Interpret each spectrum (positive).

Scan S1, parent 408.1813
{83.0870, 0.06} C6H11+|{84.0458, 0.05} C4H6NO+|{116.0176, 0.28} C4H6NOS+|{129.0676, 0.08} C5H9N2O2+|{130.0516, 0.03}|{144.0132, 0.26} C5H6NO2S+
{145.0291, 0.06} C9H5O2+|{145.0637, 0.03}|{156.0852, 0.03}|{159.0853, 0.45} C8H15OS+|{160.0863, 0.05}|{161.0826, 0.03}
{162.0238, 1.00} C5H8NO3S+|{163.0270, 0.08}|{164.0188, 0.08} C8H6NOS+|{177.0570, 0.10} C10H9O3+|{199.0399, 0.03}|{205.0915, 0.03}
{231.0113, 0.05}|{259.1114, 0.06}|{262.1131, 0.14}|{333.1498, 0.10} C14H25N2O5S+ (loss of C2H5NO2)
Annotation: Likely formula C16H29N3O7S ([M+H]+, ion C16H30N3O7S+). Likely class: Carboxylic acids and derivatives. RT 2.9 min.
Chance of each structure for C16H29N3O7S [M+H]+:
CCCC(CCO)SCC(NC(=O)CCC(N)C(=O)O)C(=O)NCC(=O)O: 0.30
not listed: 0.70

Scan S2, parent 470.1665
{109.0360, 0.03}|{130.0669, 1.00} C9H8N+|{131.0697, 0.11}|{144.0836, 0.10} C10H10N+|{145.0292, 0.14} C9H5O2+|{172.0771, 0.36} C11H10NO+
{173.0789, 0.04}|{176.0718, 0.06} C10H10NO2+|{177.0547, 0.16} C10H9O3+|{196.0751, 0.03}|{223.0946, 0.03}|{226.0881, 0.16} C14H12NO2+
{244.1020, 0.09} C14H14NO3+|{262.1068, 0.07}|{272.0935, 0.04} C15H14NO4+|{380.1315, 0.04}|{434.1407, 0.04}
Annotation: Likely formula C21H27NO11 ([M+H]+, ion C21H28NO11+). RT 2.7 min.
Chance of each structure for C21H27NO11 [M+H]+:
O=C(Cc1cn(C2OC(CO)C(O)C2O)c2ccccc12)OCC1OC(O)C(O)C(O)C1O (in silico): 0.09
O=C(O)Cc1cn(C2OCC(O)C(O)C2OC2OC(CO)C(O)C(O)C2O)c2ccccc12: 0.04
O=C(Cc1cn(C2OC(CO)C(O)C2O)c2ccccc12)OC1OC(CO)C(O)C(O)C1O (in silico): 0.03
not listed: 0.84

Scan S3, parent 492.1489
{205.0479, 0.33} C9H10NaO4+|{206.0550, 0.04}|{233.0757, 0.04}|{270.0353, 0.04}|{309.1024, 0.04} C15H17O7+|{317.0832, 0.05}
{360.1069, 0.12} C16H19NNaO7+|{492.1488, 1.00} precursor
Annotation: Likely formula C21H27NO11 ([M+Na]+, ion C21H27NNaO11+). Another ion of the same compound would help confirm this. RT 2.7 min.

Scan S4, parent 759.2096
{145.0298, 0.02}|{177.0563, 0.16} C10H9O3+|{178.0604, 0.03}|{197.0434, 0.06} C7H10NaO5+|{199.0384, 0.13} C10H8NaO3+|{215.0542, 0.11} C7H12NaO6+
{373.0906, 0.06}|{391.1014, 1.00}|{392.1041, 0.18}|{393.1062, 0.04}
Annotation: Composition C34H40NaO18+; not identified further. RT 2.6 min.

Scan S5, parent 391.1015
{117.0349, 0.09} C8H5O+|{145.0300, 0.50} C9H5O2+|{146.0331, 0.04}|{149.0259, 0.03}|{149.0617, 0.04} C9H9O2+|{177.0562, 1.00}
{178.0594, 0.11}|{197.0425, 0.09}|{198.0478, 0.03}|{199.0392, 0.21}|{200.0420, 0.05}|{215.0539, 0.29}
{373.0905, 0.07} C17H18NaO8+ (loss of H2O)|{391.1025, 0.16} precursor
Annotation: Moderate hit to 3-O-Feruloylquinic acid, COc1cc(C=CC(=O)OC2CC(O)(C(=O)O)CC(O)C2O)ccc1O; C17H20O9 as [M+Na]+. The formula is firmer than the structure. Could also be 4-Feruloylquinic acid (COc1cc(C=CC(=O)OC2C(O)CC(O)(C(=O)O)CC2O)ccc1O). May be an in-source fragment of S4. RT 2.6 min.

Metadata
Organism: Zea mays
Instrument: maXis
Preparation in this study: Foodomics extraction protocol for silage samples; LC-MS on a maXis QTOF instrument.
Material: corn silage
Treatment: before ensiling
Data set: Corn silage samples 2017-2018
Tags: silage, fermented
